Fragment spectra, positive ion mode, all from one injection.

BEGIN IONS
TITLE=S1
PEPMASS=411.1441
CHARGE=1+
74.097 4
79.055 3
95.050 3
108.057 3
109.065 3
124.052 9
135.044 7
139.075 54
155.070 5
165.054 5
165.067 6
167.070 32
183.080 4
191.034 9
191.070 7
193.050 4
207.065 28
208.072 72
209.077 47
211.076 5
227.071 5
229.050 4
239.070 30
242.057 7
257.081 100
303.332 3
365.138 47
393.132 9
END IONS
Likely formula C23H22O7 ([M+H]+, ion C23H23O7+). Confidence 0.99. Retention time: 9.2 min.
Chance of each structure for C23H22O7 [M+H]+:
  Tephrosin, COc1cc2c(cc1OC)C1(O)C(=O)c3ccc4c(c3OC1CO2)C=CC(C)(C)O4, p=0.28
  alpha-Toxicarol, COc1cc2c(cc1OC)C1C(=O)c3c(O)cc4c(c3OC1CO2)C=CC(C)(C)O4, p=0.12
  [IIN-based: Match], C=C(C)C1Cc2c(ccc3c2OC2COc4cc(OC)c(OC)cc4C2(O)C3=O)O1, p=0.09
  COc1cc2c(cc1OC)C1C(=O)c3ccc4c(c3OC1C(O)O2)C=CC(C)(C)O4, p=0.08
  Sarcolobine, COc1cc2c(cc1OC)C1(O)C(=O)c3ccc4c(c3OC1CO2)C1C(O4)C1(C)C, p=0.07
  something else, p=0.36
Peak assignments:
  m/z 365.138 C22H21O5+ (CH2O2 lost)
  m/z 257.081 C15H13O4+
  m/z 239.070 C15H11O3+
  m/z 227.071 C14H11O3+
  m/z 211.076 C14H11O2+
  m/z 207.065 C11H11O4+
  m/z 193.050 C10H9O4+
  m/z 191.070 C11H11O3+
  m/z 191.034 C10H7O4+
  m/z 167.070 C9H11O3+
  m/z 155.070 C8H11O3+
  m/z 139.075 C8H11O2+
  m/z 135.044 C8H7O2+

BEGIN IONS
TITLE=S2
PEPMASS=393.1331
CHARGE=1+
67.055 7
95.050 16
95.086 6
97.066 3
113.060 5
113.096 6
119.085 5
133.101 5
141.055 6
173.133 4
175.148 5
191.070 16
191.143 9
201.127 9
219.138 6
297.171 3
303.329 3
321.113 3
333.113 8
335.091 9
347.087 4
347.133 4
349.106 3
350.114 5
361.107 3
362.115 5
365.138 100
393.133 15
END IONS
The ion is C23H21O6+. Confidence 1.00. Retention time: 9.2 min.
Peak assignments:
  m/z 393.133 C23H21O6+ precursor
  m/z 365.138 C22H21O5+ (CO lost)
  m/z 333.113 C21H17O4+ (C2H4O2 lost)
  m/z 191.070 C11H11O3+
  m/z 141.055 C7H9O3+
  m/z 133.101 C10H13+
  m/z 119.085 C9H11+
  m/z 113.096 C7H13O+
  m/z 113.060 C6H9O2+
  m/z 95.086 C7H11+
  m/z 95.050 C6H7O+
  m/z 67.055 C5H7+

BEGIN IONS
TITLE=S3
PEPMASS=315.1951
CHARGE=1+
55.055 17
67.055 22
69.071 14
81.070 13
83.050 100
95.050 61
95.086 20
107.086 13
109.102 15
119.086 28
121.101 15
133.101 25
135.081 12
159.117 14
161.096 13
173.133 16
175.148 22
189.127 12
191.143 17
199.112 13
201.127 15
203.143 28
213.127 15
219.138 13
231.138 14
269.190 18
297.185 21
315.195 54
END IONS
The ion is C20H27O3+. Confidence 0.99. Retention time: 9.2 min.
Peak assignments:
  m/z 315.195 C20H27O3+ precursor
  m/z 297.185 C20H25O2+ (H2O lost)
  m/z 269.190 C19H25O+ (CH2O2 lost)
  m/z 231.138 C15H19O2+ (C5H8O lost)
  m/z 219.138 C14H19O2+ (C6H8O lost)
  m/z 213.127 C15H17O+
  m/z 203.143 C14H19O+
  m/z 201.127 C14H17O+
  m/z 199.112 C14H15O+
  m/z 191.143 C13H19O+
  m/z 189.127 C13H17O+
  m/z 175.148 C13H19+
  m/z 173.133 C13H17+
  m/z 161.096 C11H13O+
  m/z 159.117 C12H15+
  m/z 135.081 C9H11O+
  m/z 133.101 C10H13+
  m/z 121.101 C9H13+
  m/z 119.086 C9H11+
  m/z 109.102 C8H13+
  m/z 107.086 C8H11+
  m/z 95.086 C7H11+
  m/z 95.050 C6H7O+
  m/z 83.050 C5H7O+
  m/z 81.070 C6H9+
  m/z 69.071 C5H9+
  m/z 67.055 C5H7+
  m/z 55.055 C4H7+

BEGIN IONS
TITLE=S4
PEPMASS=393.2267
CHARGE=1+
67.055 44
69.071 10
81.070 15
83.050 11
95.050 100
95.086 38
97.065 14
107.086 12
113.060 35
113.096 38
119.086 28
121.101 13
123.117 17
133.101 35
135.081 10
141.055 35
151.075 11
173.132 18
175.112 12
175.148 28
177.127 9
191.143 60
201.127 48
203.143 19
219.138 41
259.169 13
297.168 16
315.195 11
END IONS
[M+H-H2O]+, C22H34O7, CC1(C=C)CC(=O)C2(O)C(C)(O1)C(OC(C)=O)C(O)C1C(C)(C)CCC(O)C12C, Forskolin [level 2] No standard was run, so an isomer is possible. (Lipids and lipid-like molecules / Prenol lipids). Retention time: 9.2 min.
Peak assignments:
  m/z 315.195 C20H27O3+ (C2H6O3 lost)
  m/z 259.169 C17H23O2+
  m/z 219.138 C14H19O2+
  m/z 203.143 C14H19O+
  m/z 201.127 C14H17O+
  m/z 191.143 C13H19O+
  m/z 177.127 C12H17O+
  m/z 175.148 C13H19+
  m/z 175.112 C12H15O+
  m/z 173.132 C13H17+
  m/z 151.075 C9H11O2+
  m/z 141.055 C7H9O3+
  m/z 135.081 C9H11O+
  m/z 133.101 C10H13+
  m/z 123.117 C9H15+
  m/z 121.101 C9H13+
  m/z 119.086 C9H11+
  m/z 113.096 C7H13O+
  m/z 113.060 C6H9O2+
  m/z 107.086 C8H11+
  m/z 97.065 C6H9O+
  m/z 95.086 C7H11+
  m/z 95.050 C6H7O+
  m/z 83.050 C5H7O+
  m/z 81.070 C6H9+
  m/z 69.071 C5H9+
  m/z 67.055 C5H7+

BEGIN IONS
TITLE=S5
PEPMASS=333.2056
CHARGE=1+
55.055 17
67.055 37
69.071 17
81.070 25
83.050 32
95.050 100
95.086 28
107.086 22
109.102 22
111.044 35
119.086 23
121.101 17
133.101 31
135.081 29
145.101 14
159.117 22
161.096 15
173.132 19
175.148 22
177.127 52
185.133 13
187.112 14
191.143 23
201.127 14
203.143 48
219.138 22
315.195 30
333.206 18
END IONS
The ion is C20H29O4+. Confidence 0.99. Retention time: 9.2 min.
Chance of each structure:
  C=CC1(C)CC(=O)C2(O)C(C)(O1)C(O)C=C1C(C)(C)CCC(O)C12C as [M+H-H2O]+, p=0.30
  Desacetylcolforsin, C=CC1(C)CC(=O)C2(O)C(C)(O1)C(O)C(O)C1C(C)(C)CCC(O)C12C as [M+H-2H2O]+, p=0.07
  something else, p=0.63
Peak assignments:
  m/z 333.206 C20H29O4+ precursor
  m/z 315.195 C20H27O3+ (H2O lost)
  m/z 219.138 C14H19O2+
  m/z 203.143 C14H19O+
  m/z 201.127 C14H17O+
  m/z 191.143 C13H19O+
  m/z 187.112 C13H15O+
  m/z 185.133 C14H17+
  m/z 177.127 C12H17O+
  m/z 175.148 C13H19+
  m/z 173.132 C13H17+
  m/z 161.096 C11H13O+
  m/z 159.117 C12H15+
  m/z 145.101 C11H13+
  m/z 135.081 C9H11O+
  m/z 133.101 C10H13+
  m/z 121.101 C9H13+
  m/z 119.086 C9H11+
  m/z 111.044 C6H7O2+
  m/z 109.102 C8H13+
  m/z 107.086 C8H11+
  m/z 95.086 C7H11+
  m/z 95.050 C6H7O+
  m/z 83.050 C5H7O+
  m/z 81.070 C6H9+
  m/z 69.071 C5H9+
  m/z 67.055 C5H7+
  m/z 55.055 C4H7+

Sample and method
Instrument: Q Exactive HF
Preparation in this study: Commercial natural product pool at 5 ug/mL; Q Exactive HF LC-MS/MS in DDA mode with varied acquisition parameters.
This injection: dose: 5 ug/mL; method: DDA, AGC target 5E5; material: commercial natural products pool
Study: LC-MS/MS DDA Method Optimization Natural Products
Tags: Natural compounds, Parameters, DDA
Repository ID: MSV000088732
